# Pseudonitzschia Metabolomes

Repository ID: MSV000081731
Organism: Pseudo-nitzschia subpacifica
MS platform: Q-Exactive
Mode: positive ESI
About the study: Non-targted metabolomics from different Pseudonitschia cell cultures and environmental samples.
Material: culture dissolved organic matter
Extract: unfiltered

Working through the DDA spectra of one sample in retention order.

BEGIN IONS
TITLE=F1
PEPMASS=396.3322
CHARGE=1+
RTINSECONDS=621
83.0857 2
85.1013 18 C6H13+
87.0440 1
89.0598 100 C4H9O2+
93.0695 1
95.0856 2
99.1170 1
107.0704 5 C4H11O3+
121.1017 1
123.0803 1
133.0860 79 C6H13O3+
151.0969 6 C6H15O4+
177.1125 12 C8H17O4+
195.1235 5 C8H19O5+
239.1491 64 C10H23O6+
252.1830 1
316.1953 5
322.3478 1
379.2608 1
379.3059 17 C20H43O6+ loss of NH3
END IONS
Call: C20H46NO6+; most likely C20H42O6 as [M+NH4]+. No structure assigned. Confidence 0.95.
Candidates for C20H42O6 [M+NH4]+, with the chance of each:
  2-[2-[2-[2-(2-decoxyethoxy)ethoxy]ethoxy]ethoxy]ethanol, CCCCCCCCCCOCCOCCOCCOCCOCCO 0.52
  CCCCC(C)CCCCOCCOCCOCCOCCOCCO 0.06
  CCCCCCC(C)CCOCCOCCOCCOCCOCCO 0.05
  CC(C)CCCCCCCOCCOCCOCCOCCOCCO 0.04
  CCCCCC(C)CCCOCCOCCOCCOCCOCCO 0.04
  none of these 0.29

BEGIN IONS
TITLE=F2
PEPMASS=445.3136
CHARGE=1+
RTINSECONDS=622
97.0649 1 C6H9O+
99.0805 1 C6H11O+
107.0859 1 C8H11+
109.1015 1 C8H13+
115.0758 1 C6H11O2+
123.0807 3 C8H11O+
125.0955 1 C8H13O+
135.1175 1 C10H15+
157.1016 1 C12H13+
171.1160 1 C13H15+
191.8485 1
232.1606 1
263.2074 1
277.1415 1
365.7651 1
385.2351 1
445.3122 100 C22H46NaO7+ precursor
END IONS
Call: C22H46NaO7+; most likely C22H46O7 as [M+Na]+. No structure assigned. This ion alone may not settle the call. Confidence 0.92.

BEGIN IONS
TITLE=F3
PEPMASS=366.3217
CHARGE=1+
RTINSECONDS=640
83.0854 1
85.1013 19 C6H13+
89.0598 100
91.0544 7 C7H7+
97.1013 3
99.1169 3
107.0703 9 C4H11O3+
125.0156 3
133.0860 50
151.0968 7 C6H15O4+
155.1794 2
177.1123 12
195.1229 52 C8H19O5+
240.2687 11 C16H34N+
243.2317 4
274.2300 3
298.2734 5 C18H36NO2+ loss of CH8O3
349.2954 44 C19H41O5+ loss of NH3
END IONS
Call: C19H44NO5+; most likely C19H40O5 as [M+NH4]+. No structure assigned. Confidence 0.98.
Candidates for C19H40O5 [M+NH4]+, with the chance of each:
  2-[2-[2-(2-undecoxyethoxy)ethoxy]ethoxy]ethanol, CCCCCCCCCCCOCCOCCOCCOCCO 0.49
  none of these 0.51
